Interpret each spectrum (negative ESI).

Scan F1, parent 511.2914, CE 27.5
  peak 59.0137 / 13
  peak 61.9884 / 42
  peak 81.0346 / 15
  peak 83.0502 / 53 C5H7O-
  peak 125.0249 / 20
  peak 125.0974 / 27
  peak 135.0818 / 13
  peak 163.1128 / 51 C11H15O-
  peak 165.1288 / 27
  peak 171.1027 / 272 C9H15O3-
  peak 185.1190 / 17
  peak 209.1183 / 999 C12H17O3-
  peak 210.1215 / 43
  peak 221.1183 / 14
  peak 223.1335 / 15
  peak 227.1290 / 78 C12H19O4-
  peak 247.1339 / 72 C15H19O3-
  peak 265.1452 / 23
  peak 449.2556 / 18
  peak 475.2701 / 32
  peak 493.2796 / 19
  peak 511.2956 / 23 C27H43O9- (precursor)
Annotation: Ion C27H43O9-, likely [M-H]- of C27H44O9; structure open. Class: Fatty Acyls. (p = 0.94).

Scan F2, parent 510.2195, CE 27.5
  peak 59.0139 / 20
  peak 61.9883 / 999
  peak 71.0139 / 14
  peak 97.0298 / 12
  peak 101.0245 / 10
  peak 123.0453 / 14
  peak 125.0248 / 17
  peak 139.0402 / 54 C7H7O3-
  peak 153.0560 / 12
  peak 165.0192 / 15
  peak 169.0145 / 15
  peak 422.2270 / 10
Annotation: Formula only (level 4): ion C21H36NO13-; adduct uncertain.

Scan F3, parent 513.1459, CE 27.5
  peak 59.0139 / 379 C2H3O2-
  peak 67.0189 / 49 C4H3O-
  peak 71.0139 / 694 C3H3O2-
  peak 73.0294 / 76 C3H5O2-
  peak 78.9591 / 93
  peak 85.0297 / 490 C4H5O2-
  peak 87.0089 / 87 C3H3O3-
  peak 95.0140 / 66 C5H3O2-
  peak 101.0247 / 79 C4H5O3-
  peak 111.0089 / 74 C5H3O3-
  peak 113.0247 / 508 C5H5O3-
  peak 131.0354 / 196 C5H7O4-
  peak 171.0065 / 81
  peak 189.0408 / 68 C7H9O6-
  peak 300.9999 / 107
  peak 317.0890 / 54 C13H17O9-
  peak 321.0832 / 55 C12H17O10-
  peak 381.1045 / 89 C14H21O12-
  peak 435.1129 / 68
  peak 453.1249 / 273 C17H25O14-
  peak 471.1349 / 54
  peak 513.1466 / 999 C19H29O16- (precursor)
Annotation: Ion formula C19H29O16-; adduct and structure open. Class: Organooxygen compounds. (p = 0.96).

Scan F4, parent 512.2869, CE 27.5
  peak 61.9884 / 999
  peak 85.0661 / 27
  peak 125.0249 / 36
  peak 138.8772 / 24
  peak 139.0403 / 56 C7H7O3-
  peak 153.0561 / 162 C8H9O3-
  peak 410.4191 / 22
  peak 430.2312 / 27
  peak 436.4989 / 24
  peak 449.2910 / 438
  peak 450.2924 / 62
  peak 460.4935 / 25
  peak 468.2865 / 27
Annotation: Formula only (level 4): ion C26H42NO9-; adduct uncertain.

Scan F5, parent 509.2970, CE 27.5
  peak 59.0138 / 710 C2H3O2-
  peak 61.9883 / 803
  peak 71.0138 / 500 C3H3O2-
  peak 85.0295 / 212 C4H5O2-
  peak 87.0088 / 119 C3H3O3-
  peak 89.0245 / 316 C3H5O3-
  peak 101.0245 / 337 C4H5O3-
  peak 109.0295 / 84 C6H5O2-
  peak 113.0243 / 137 C5H5O3-
  peak 119.0352 / 161 C4H7O4-
  peak 123.0091 / 94
  peak 123.0452 / 73 C7H7O2-
  peak 125.0245 / 141 C6H5O3-
  peak 135.0449 / 127 C8H7O2-
  peak 137.0245 / 105 C7H5O3-
  peak 141.0196 / 103 C6H5O4-
  peak 153.0193 / 96 C7H5O4-
  peak 169.0145 / 153 C7H5O5-
  peak 179.0345 / 151 C9H7O4-
  peak 287.2225 / 118 C16H31O4-
  peak 449.2762 / 999 C22H41O9-
  peak 450.2799 / 109
Annotation: Ion formula C24H45O11-; adduct and structure open. (p = 0.97).

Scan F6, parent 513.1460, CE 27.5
  peak 57.0345 / 53 C3H5O-
  peak 59.0139 / 370 C2H3O2-
  peak 67.0188 / 60 C4H3O-
  peak 71.0139 / 570 C3H3O2-
  peak 73.0295 / 62 C3H5O2-
  peak 85.0296 / 441 C4H5O2-
  peak 87.0089 / 82 C3H3O3-
  peak 101.0242 / 88 C4H5O3-
  peak 111.0088 / 69 C5H3O3-
  peak 113.0246 / 503 C5H5O3-
  peak 131.0351 / 182 C5H7O4-
  peak 189.0409 / 51 C7H9O6-
  peak 191.0348 / 74 C10H7O4-
  peak 275.0204 / 142 C13H7O7-
  peak 300.9989 / 418
  peak 317.0880 / 62 C13H17O9-
  peak 321.0835 / 60 C12H17O10-
  peak 381.1056 / 75 C14H21O12-
  peak 435.1163 / 81 C17H23O13-
  peak 453.1247 / 272 C17H25O14-
  peak 481.0641 / 133
  peak 513.1464 / 999 C19H29O16- (precursor)
Annotation: Ion formula C19H29O16-; adduct and structure open. Class: Organooxygen compounds. (p = 0.96).

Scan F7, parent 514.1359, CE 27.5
  peak 59.0138 / 43 C2H3O2-
  peak 61.9883 / 65
  peak 71.0138 / 27
  peak 92.0507 / 32
  peak 97.0296 / 22
  peak 101.0250 / 22
  peak 108.0219 / 21
  peak 120.0456 / 20
  peak 125.0243 / 23
  peak 134.0374 / 78
  peak 146.0250 / 57
  peak 148.0406 / 49 C8H6NO2-
  peak 152.0116 / 50
  peak 169.0145 / 28
  peak 175.0275 / 461 C9H5NO3-•
  peak 176.0353 / 999 C9H6NO3-
  peak 177.0390 / 41
  peak 193.0509 / 34
  peak 338.0881 / 916 C15H16NO8-
  peak 339.0918 / 59
  peak 478.1442 / 25
  peak 514.1350 / 113 C25H24NO11- (precursor)
Annotation: C25H24NO11- fits the precursor and fragments; [M-H]- of C25H25NO11. Structure not assigned.

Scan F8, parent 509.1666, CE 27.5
  peak 59.0139 / 83 C2H3O2-
  peak 61.9883 / 30
  peak 71.0139 / 75 C3H3O2-
  peak 85.0295 / 29 C4H5O2-
  peak 89.0246 / 30 C3H5O3-
  peak 95.0138 / 26 C5H3O2-
  peak 96.9602 / 37
  peak 101.0244 / 48 C4H5O3-
  peak 107.0141 / 41
  peak 111.0089 / 32
  peak 113.0245 / 26 C5H5O3-
  peak 123.0089 / 163
  peak 125.0245 / 237 C6H5O3-
  peak 139.0040 / 47
  peak 140.0113 / 28
  peak 151.0038 / 101
  peak 168.0064 / 42 C7H4O5-•
  peak 169.0143 / 290 C7H5O5-
  peak 211.0249 / 80 C9H7O6-
  peak 271.0460 / 111
  peak 313.0563 / 32 C13H13O9-
  peak 509.1671 / 999 C24H29O12- (precursor)
Annotation: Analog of Eucalmaidin B (CC(C)(O)C1CC=C(C(=O)OCC2OC(Oc3c(O)cc(C(=O)O)cc3O)C(O)C(O)C2O)CC1); mass difference +12.0000, +C. Likely C24H30O12, observed as [M-H]-. The link is tentative.

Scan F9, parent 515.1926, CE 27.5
  peak 57.0345 / 162 C3H5O-
  peak 59.0139 / 89 C2H3O2-
  peak 96.9601 / 106
  peak 99.0453 / 128 C5H7O2-
  peak 122.0376 / 170 C7H6O2-•
  peak 125.0247 / 131 C6H5O3-
  peak 134.0376 / 119 C8H6O2-•
  peak 136.0167 / 317 C7H4O3-•
  peak 149.0247 / 201 C8H5O3-
  peak 150.0323 / 970 C8H6O3-•
  peak 151.0403 / 334 C8H7O3-
  peak 165.0558 / 999 C9H9O3-
  peak 169.0141 / 153 C7H5O5-
  peak 180.0422 / 65
  peak 195.0664 / 676 C10H11O4-
  peak 205.0869 / 75 C12H13O3-
  peak 213.0556 / 95 C13H9O3-
  peak 241.0508 / 455 C14H9O4-
  peak 256.0742 / 295 C15H12O4-•
  peak 271.0976 / 785 C16H15O4-
  peak 299.0923 / 71 C17H15O5-
  peak 467.1723 / 97 C26H27O8-
Annotation: Ion C27H31O10-, likely [M-H]- of C27H32O10; structure open. (p = 0.98).
Structure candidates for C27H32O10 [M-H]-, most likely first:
  COc1cc(C(O)C(CO)Oc2ccc(C(O)C(CO)c3ccc(O)c(OC)c3)cc2OC)ccc1O 43%
  COc1cc(C(O)C(CO)Oc2ccc(C(O)C(CO)Oc3ccccc3OC)cc2OC)ccc1O 4%
  something else 53%

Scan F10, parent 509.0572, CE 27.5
  peak 125.0247 / 82 C6H5O3-
  peak 161.0247 / 167 C9H5O3-
  peak 169.0145 / 76 C7H5O5-
  peak 187.0034 / 57
  peak 214.9985 / 100
  peak 216.0068 / 111
  peak 217.0138 / 127
  peak 230.9936 / 101
  peak 247.0246 / 78 C12H7O6-
  peak 258.0163 / 60
  peak 259.9963 / 103
  peak 275.0197 / 127 C13H7O7-
  peak 277.0355 / 56 C13H9O7-
  peak 286.9842 / 128
  peak 303.0146 / 147
  peak 318.0030 / 96
  peak 345.9957 / 58
  peak 347.0036 / 108
  peak 389.0151 / 298 C17H9O11-
  peak 449.0365 / 507 C19H13O13-
  peak 450.0415 / 66
  peak 509.0566 / 999 C21H17O15- (precursor)
Annotation: Ion formula C21H17O15-; adduct and structure open. (p = 0.99).

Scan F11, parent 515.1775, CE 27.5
  peak 59.0139 / 295 C2H3O2-
  peak 71.0138 / 193 C3H3O2-
  peak 85.0296 / 62 C4H5O2-
  peak 88.9881 / 94 C2HO4-
  peak 89.0246 / 191 C3H5O3-
  peak 96.9601 / 147
  peak 101.0245 / 127 C4H5O3-
  peak 107.0142 / 57
  peak 113.0245 / 74 C5H5O3-
  peak 117.0560 / 74 C5H9O3-
  peak 119.0350 / 69 C4H7O4-
  peak 121.1025 / 71 C9H13-
  peak 123.0089 / 113
  peak 125.0245 / 261 C6H5O3-
  peak 151.0036 / 73
  peak 168.0065 / 68 C7H4O5-•
  peak 169.0143 / 306 C7H5O5-
  peak 211.0248 / 211 C9H7O6-
  peak 271.0459 / 361 C11H11O8-
  peak 331.0673 / 68 C13H15O10-
  peak 363.1664 / 179 C16H27O9-
  peak 515.1758 / 999 C23H31O13- (precursor)
Annotation: Ion formula C23H31O13-; adduct and structure open. (p = 0.99).

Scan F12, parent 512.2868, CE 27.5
  peak 57.0345 / 26
  peak 59.0139 / 23
  peak 61.0785 / 18
  peak 61.9884 / 999
  peak 73.0299 / 17
  peak 109.0663 / 34
  peak 125.0245 / 43 C6H5O3-
  peak 139.0405 / 23
  peak 153.0558 / 170 C8H9O3-
  peak 254.0042 / 26
  peak 332.2639 / 22
  peak 449.2910 / 410
  peak 450.2929 / 58
  peak 469.2554 / 24
Annotation: Formula only (level 4): ion C26H42NO9-; adduct uncertain.

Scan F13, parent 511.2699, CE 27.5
  peak 57.0345 / 34 C3H5O-
  peak 61.9884 / 19
  peak 81.0346 / 84 C5H5O-
  peak 83.0140 / 18 C4H3O2-
  peak 83.0503 / 15 C5H7O-
  peak 85.0660 / 108 C5H9O-
  peak 95.0140 / 27 C5H3O2-
  peak 124.0167 / 29 C6H4O3-•
  peak 125.0246 / 184 C6H5O3-
  peak 151.0039 / 32
  peak 152.0117 / 37 C7H4O4-•
  peak 166.0275 / 47 C8H6O4-•
  peak 179.0350 / 46 C9H7O4-
  peak 221.0821 / 17 C12H13O4-
  peak 235.0980 / 16 C13H15O4-
  peak 381.2065 / 26
  peak 399.2174 / 48 C24H31O5-
  peak 427.2489 / 40 C26H35O5-
  peak 455.2442 / 171 C27H35O6-
  peak 456.2460 / 23
  peak 467.2806 / 117 C29H39O5-
  peak 511.2701 / 999 C30H39O7- (precursor)
Annotation: Ion formula C30H39O7-; adduct and structure open. (p = 0.98).

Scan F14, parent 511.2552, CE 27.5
  peak 57.0346 / 208 C3H5O-
  peak 59.0139 / 145 C2H3O2-
  peak 61.9884 / 203
  peak 69.0347 / 105 C4H5O-
  peak 71.0139 / 145 C3H3O2-
  peak 81.0347 / 96 C5H5O-
  peak 85.0296 / 999 C4H5O2-
  peak 87.0088 / 95 C3H3O3-
  peak 95.0504 / 209 C6H7O-
  peak 97.0297 / 166 C5H5O2-
  peak 99.0452 / 90 C5H7O2-
  peak 123.0455 / 492 C7H7O2-
  peak 125.0246 / 582 C6H5O3-
  peak 138.0323 / 93
  peak 167.0347 / 99 C8H7O4-
  peak 247.1706 / 150 C16H23O2-
  peak 289.1808 / 180 C18H25O3-
  peak 449.2629 / 336
  peak 451.2343 / 561 C24H35O8-
  peak 452.2382 / 87
  peak 465.2505 / 379 C25H37O8-
  peak 493.2425 / 245
Annotation: Ion formula C26H39O10-; adduct and structure open. (p = 0.99).

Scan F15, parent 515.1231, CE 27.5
  peak 79.9574 / 222
  peak 95.9524 / 104
  peak 96.9601 / 999 HO4S-
  peak 110.9759 / 70 CH3O4S-
  peak 134.0374 / 61
  peak 136.0168 / 60
  peak 149.0246 / 37
  peak 149.0611 / 32
  peak 150.0324 / 125 C8H6O3-•
  peak 151.0402 / 71 C8H7O3-
  peak 165.0558 / 103 C9H9O3-
  peak 167.0018 / 24
  peak 195.0662 / 61 C10H11O4-
  peak 213.0558 / 21
  peak 241.0505 / 89 C14H9O4-
  peak 256.0743 / 77
  peak 271.0975 / 170 C16H15O4-
  peak 299.0930 / 35
  peak 467.1712 / 86
  peak 485.0753 / 40
  peak 500.1000 / 37
  peak 515.1227 / 865 C22H27O12S- (precursor)
Annotation: Ion C22H27O12S-, likely [M-H]- of C22H28O12S; structure open. (p = 0.94).

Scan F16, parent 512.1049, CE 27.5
  peak 59.0138 / 24
  peak 61.9883 / 999
  peak 65.0034 / 19
  peak 71.0502 / 15
  peak 83.0139 / 23
  peak 87.0091 / 19
  peak 96.9602 / 35
  peak 107.0140 / 57
  peak 120.9969 / 18
  peak 123.0090 / 24
  peak 125.0244 / 60 C6H5O3-
  peak 135.0453 / 210 C8H7O2-
  peak 139.0403 / 43 C7H7O3-
  peak 140.0439 / 18
  peak 151.0038 / 417
  peak 152.0076 / 20
  peak 169.0141 / 42 C7H5O5-
  peak 287.0562 / 297 C15H11O6-
  peak 288.0602 / 20
  peak 449.1089 / 247
  peak 450.1132 / 40
  peak 480.1823 / 24
Annotation: The ion is best explained as C21H22NO14-.

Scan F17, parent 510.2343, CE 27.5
  peak 61.9883 / 999
  peak 71.0505 / 15
  peak 95.0504 / 17
  peak 96.1019 / 11
  peak 97.0295 / 15
  peak 125.0242 / 17
  peak 125.0970 / 10
  peak 139.0403 / 185 C7H7O3-
  peak 148.0759 / 11
  peak 165.0192 / 19
  peak 166.0270 / 40
  peak 180.0425 / 20
  peak 193.0503 / 25
  peak 305.1750 / 17
  peak 447.2387 / 630
  peak 448.2412 / 68
  peak 485.7126 / 13
Annotation: Formula only (level 4): ion C24H31F3N5O4-; adduct uncertain.

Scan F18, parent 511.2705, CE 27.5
  peak 57.0346 / 28 C3H5O-
  peak 81.0346 / 63 C5H5O-
  peak 85.0660 / 93 C5H9O-
  peak 109.0660 / 29 C7H9O-
  peak 111.0455 / 27 C6H7O2-
  peak 124.0168 / 26
  peak 125.0246 / 159 C6H5O3-
  peak 152.0120 / 46 C7H4O4-•
  peak 153.0560 / 155 C8H9O3-
  peak 166.0275 / 29
  peak 179.0351 / 52 C9H7O4-
  peak 180.0434 / 37 C9H8O4-•
  peak 194.0586 / 24
  peak 207.0661 / 30 C11H11O4-
  peak 381.2070 / 36 C24H29O4-
  peak 399.2167 / 25
  peak 411.2539 / 22 C26H35O4-
  peak 455.2442 / 192 C27H35O6-
  peak 456.2505 / 28
  peak 467.2802 / 316 C29H39O5-
  peak 468.2840 / 41
  peak 511.2704 / 999 C30H39O7- (precursor)
Annotation: Ion C30H39O7-, likely [M-H]- of C30H40O7; structure open. (p = 0.96).

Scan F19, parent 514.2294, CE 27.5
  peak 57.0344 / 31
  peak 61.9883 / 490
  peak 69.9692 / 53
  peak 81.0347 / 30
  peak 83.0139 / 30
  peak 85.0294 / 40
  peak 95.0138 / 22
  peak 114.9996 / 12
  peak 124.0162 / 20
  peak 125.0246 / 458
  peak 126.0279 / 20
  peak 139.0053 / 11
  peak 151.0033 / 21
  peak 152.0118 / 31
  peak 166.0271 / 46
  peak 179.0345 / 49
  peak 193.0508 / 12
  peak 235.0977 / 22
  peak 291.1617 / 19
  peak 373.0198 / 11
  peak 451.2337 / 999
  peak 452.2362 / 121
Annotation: Unassigned.

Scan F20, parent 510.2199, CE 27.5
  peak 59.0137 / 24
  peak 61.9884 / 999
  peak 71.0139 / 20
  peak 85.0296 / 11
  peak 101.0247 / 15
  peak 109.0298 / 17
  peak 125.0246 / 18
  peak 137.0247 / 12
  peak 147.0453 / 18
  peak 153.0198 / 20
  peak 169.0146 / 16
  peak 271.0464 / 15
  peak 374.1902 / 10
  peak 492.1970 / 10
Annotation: Precursor ion composition C21H36NO13-; no structure assigned.

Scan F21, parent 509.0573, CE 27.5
  peak 71.0138 / 99 C3H3O2-
  peak 125.0245 / 278 C6H5O3-
  peak 161.0247 / 177 C9H5O3-
  peak 169.0145 / 223 C7H5O5-
  peak 187.0041 / 116
  peak 211.0247 / 179 C9H7O6-
  peak 214.9987 / 131
  peak 216.0065 / 227
  peak 217.0141 / 358
  peak 242.9942 / 113
  peak 259.0253 / 120 C13H7O6-
  peak 259.9959 / 180
  peak 271.0467 / 139 C11H11O8-
  peak 275.0204 / 230 C13H7O7-
  peak 286.9834 / 123
  peak 301.0001 / 115
  peak 303.0145 / 420
  peak 347.0042 / 140
  peak 347.0762 / 109
  peak 449.0372 / 326 C19H13O13-
  peak 465.0681 / 202 C20H17O13-
  peak 509.0582 / 999 C21H17O15- (precursor)
Annotation: Ion formula C21H17O15-; adduct and structure open. (p = 0.99).

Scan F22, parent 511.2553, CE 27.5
  peak 57.0346 / 162 C3H5O-
  peak 59.0140 / 122 C2H3O2-
  peak 61.9884 / 178
  peak 69.0346 / 103 C4H5O-
  peak 73.0296 / 155 C3H5O2-
  peak 81.0347 / 127 C5H5O-
  peak 85.0296 / 999 C4H5O2-
  peak 87.0086 / 93 C3H3O3-
  peak 95.0503 / 159 C6H7O-
  peak 97.0297 / 142 C5H5O2-
  peak 123.0453 / 590 C7H7O2-
  peak 125.0246 / 620 C6H5O3-
  peak 138.0322 / 91
  peak 139.0400 / 85 C7H7O3-
  peak 247.1706 / 145 C16H23O2-
  peak 289.1811 / 175 C18H25O3-
  peak 449.2611 / 368
  peak 450.2559 / 90
  peak 451.2340 / 591 C24H35O8-
  peak 452.2362 / 82
  peak 465.2492 / 402 C25H37O8-
  peak 493.2441 / 215 C26H37O9-
Annotation: Ion formula C26H39O10-; adduct and structure open. (p = 0.99).

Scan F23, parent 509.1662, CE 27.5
  peak 59.0139 / 35 C2H3O2-
  peak 71.0139 / 46 C3H3O2-
  peak 85.0295 / 26 C4H5O2-
  peak 95.0138 / 17 C5H3O2-
  peak 96.9602 / 27
  peak 101.0245 / 22 C4H5O3-
  peak 107.0140 / 35
  peak 111.0816 / 19 C7H11O-
  peak 113.0245 / 17 C5H5O3-
  peak 123.0089 / 132
  peak 125.0246 / 179 C6H5O3-
  peak 139.0038 / 42
  peak 139.0765 / 99 C8H11O2-
  peak 140.0120 / 19
  peak 141.0196 / 23 C6H5O4-
  peak 151.0038 / 102
  peak 168.0066 / 27
  peak 169.0144 / 276 C7H5O5-
  peak 211.0250 / 20 C9H7O6-
  peak 271.0457 / 27
  peak 313.0565 / 37
  peak 509.1667 / 999 C24H29O12- (precursor)
Annotation: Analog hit: Eucalmaidin B | CC(C)(O)C1CC=C(C(=O)OCC2OC(Oc3c(O)cc(C(=O)O)cc3O)C(O)C(O)C2O)CC1 | [M-H]- | delta +12.0000 | +C. So [M-H]- of C24H30O12. The link is tentative.

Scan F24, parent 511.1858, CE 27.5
  peak 59.0139 / 47 C2H3O2-
  peak 61.9883 / 81
  peak 71.0139 / 70 C3H3O2-
  peak 73.0293 / 26 C3H5O2-
  peak 78.9858 / 34 CH3O2S-
  peak 79.9573 / 74
  peak 80.9652 / 460 HO3S-
  peak 87.0087 / 32 C3H3O3-
  peak 94.9809 / 112 CH3O3S-
  peak 96.9600 / 37 HO4S-
  peak 101.0244 / 32 C4H5O3-
  peak 122.9760 / 49 C2H3O4S-
  peak 125.0246 / 113 C6H5O3-
  peak 134.9759 / 35 C3H3O4S-
  peak 152.9861 / 58 C3H5O5S-
  peak 164.9862 / 79 C4H5O5S-
  peak 169.0143 / 89 C7H5O5-
  peak 206.9960 / 31
  peak 211.1339 / 36 C12H19O3-
  peak 225.0076 / 143 C6H9O7S-
  peak 229.0501 / 34 C13H9O4-
  peak 511.1850 / 999 C21H35O12S- (precursor)
Annotation: Ion formula C21H35O12S-; adduct and structure open. (p = 0.98).

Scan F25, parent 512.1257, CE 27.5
  peak 59.0139 / 48 C2H3O2-
  peak 61.9885 / 40
  peak 71.0138 / 33
  peak 71.0874 / 18
  peak 89.0245 / 23
  peak 95.0141 / 19
  peak 101.0242 / 24
  peak 107.0137 / 19
  peak 123.0090 / 60
  peak 125.0246 / 144 C6H5O3-
  peak 139.0038 / 37
  peak 140.0120 / 12
  peak 151.0039 / 81
  peak 168.0065 / 39
  peak 169.0144 / 226 C7H5O5-
  peak 170.0169 / 11
  peak 211.0247 / 58 C9H7O6-
  peak 271.0464 / 116 C11H11O8-
  peak 272.0505 / 12
  peak 313.0562 / 19
  peak 449.1303 / 999
  peak 450.1331 / 85
Annotation: The ion is best explained as C18H26NO16-.

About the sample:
Source given for the study: Syzygium hancei
Instrument: Q Exactive
Title: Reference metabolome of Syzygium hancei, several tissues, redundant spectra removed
